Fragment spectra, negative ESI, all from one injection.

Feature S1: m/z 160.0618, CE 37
59.014 / 1000 [C2H3O2- loss of C4H7NO2] | 74.025 / 158 [C2H4NO2- loss of C4H6O2] | 103.990 / 132 | 125.945 / 83 | 131.984 / 161
Identity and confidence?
Ion formula C6H10NO4-; adduct and structure open. Retention 1653 s.

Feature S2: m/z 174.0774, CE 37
75.009 / 48 [C2H3O3- loss of C5H9NO] | 102.056 / 1000 [C4H8NO2- loss of C3H4O2] | 116.072 / 29 | 174.078 / 30 [precursor]
Best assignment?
C7H12NO4-; most likely C7H13NO4 as [M-H]-. No structure assigned. Class: Carboxylic acids and derivatives. Retention 1648 s.

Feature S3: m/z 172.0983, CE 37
84.082 / 418 [C5H10N- loss of C3H4O3] | 85.030 / 964 [C4H5O2- loss of C4H9NO] | 86.061 / 185 [C4H8NO- loss of C4H6O2] | 172.098 / 1000 [precursor]
Identity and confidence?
C8H14NO3-; most likely C8H15NO3 as [M-H]-. No structure assigned. Retention 1616 s.
Structure candidates for C8H15NO3 [M-H]-, most likely first: CC(C)(C(=O)O)N1CCOCC1, p=0.33 | something else, p=0.67

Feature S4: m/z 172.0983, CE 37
84.082 / 425 [C5H10N- loss of C3H4O3] | 85.030 / 734 [C4H5O2- loss of C4H9NO] | 86.062 / 150 [C4H8NO- loss of C4H6O2] | 110.090 / 100 | 172.099 / 1000 [precursor]
Which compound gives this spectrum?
Ion formula C8H14NO3-; adduct and structure open. Retention 1640 s.

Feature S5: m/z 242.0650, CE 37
82.049 / 64 | 102.056 / 1000 [C4H8NO2- loss of C4H5NaO4] | 170.044 / 332 [C5H9NNaO4- loss of C3H4O2] | 174.078 / 365 [C7H12NO4- loss of CHNaO2]
What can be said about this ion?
C8H13NNaO6-; most likely C7H13NO4 as [M-H+HCOONa]-. No structure assigned. Class: Carboxylic acids and derivatives. This ion alone may not settle the call. Retention 1646 s.

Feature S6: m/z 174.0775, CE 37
75.009 / 41 [C2H3O3- loss of C5H9NO] | 102.056 / 1000 [C4H8NO2- loss of C3H4O2] | 116.072 / 27 | 174.078 / 24 [precursor]
Which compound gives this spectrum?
C7H12NO4-; most likely C7H13NO4 as [M-H]-. No structure assigned. Class: Carboxylic acids and derivatives. Retention 1599 s.

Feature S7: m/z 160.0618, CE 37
51.971 / 69 | 59.014 / 1000 [C2H3O2- loss of C4H7NO2] | 67.903 / 89 | 74.025 / 194 [C2H4NO2- loss of C4H6O2] | 85.030 / 87 [C4H5O2- loss of C2H5NO2] | 103.990 / 371 | 131.951 / 79 | 131.985 / 477 | 151.889 / 73
Annotation?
Ion formula C6H10NO4-; adduct and structure open. Retention 1603 s.

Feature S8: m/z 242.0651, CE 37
52.069 / 55 | 102.056 / 1000 [C4H8NO2- loss of C4H5NaO4] | 170.044 / 311 [C5H9NNaO4- loss of C3H4O2] | 174.078 / 341 [C7H12NO4- loss of CHNaO2] | 180.057 / 62
What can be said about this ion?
C8H13NNaO6-; most likely C7H13NO4 as [M-H+HCOONa]-. No structure assigned. Class: Carboxylic acids and derivatives. This ion alone may not settle the call. Retention 1621 s.

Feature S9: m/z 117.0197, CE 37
69.037 / 159 | 73.030 / 1000 [C3H5O2- loss of CO2] | 117.020 / 192 [precursor]
Best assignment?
Ion formula C4H5O4-; adduct and structure open. Retention 1655 s.

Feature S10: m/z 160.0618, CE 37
59.014 / 1000 [C2H3O2- loss of C4H7NO2] | 74.025 / 312 [C2H4NO2- loss of C4H6O2] | 85.030 / 167 [C4H5O2- loss of C2H5NO2] | 103.990 / 130 | 131.985 / 199
Identity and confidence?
Ion formula C6H10NO4-; adduct and structure open. Retention 1628 s.

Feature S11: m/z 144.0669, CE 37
50.948 / 228 | 58.030 / 1000 [C2H4NO- loss of C4H6O2] | 102.056 / 424 [C4H8NO2- loss of C2H2O] | 107.074 / 228 | 108.898 / 279
Best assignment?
C6H10NO3-; most likely C6H11NO3 as [M-H]-. No structure assigned. Class: Carboxylic acids and derivatives. Retention 1625 s.
Structure candidates for C6H11NO3 [M-H]-, most likely first: 4-acetamidobutanoate, CC(=O)NCCCC(=O)O, p=0.11 | 3-acetamidobutanoic acid, CC(=O)NC(C)CC(=O)O, p=0.07 | 2-acetamidobutanoic acid, CCC(NC(C)=O)C(=O)O, p=0.04 | something else, p=0.78

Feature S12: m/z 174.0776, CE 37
75.009 / 52 [C2H3O3- loss of C5H9NO] | 102.056 / 1000 [C4H8NO2- loss of C3H4O2] | 174.077 / 25 [precursor]
What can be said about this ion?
C7H12NO4-; most likely C7H13NO4 as [M-H]-. No structure assigned. Class: Carboxylic acids and derivatives. Retention 1623 s.

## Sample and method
Sample origin: Mus musculus
Mass spectrometer: Thermo Q Exactive Plus Orbitrap
Study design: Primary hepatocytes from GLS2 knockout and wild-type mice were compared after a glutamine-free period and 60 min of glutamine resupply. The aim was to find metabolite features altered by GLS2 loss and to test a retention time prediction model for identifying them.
Run details: genotype: GLS2 knockout; time: 60 min after glutamine; treatment: 5 mM glutamine resupply after glutamine-free medium; material: primary hepatocytes; chromatography: Other; HILICpak VT50 2D column (150 mm x 2.0 mm, 5 µm particle size, Shodex, Japan)
Dataset: GLS2KO vs WT mouse hepatocytes
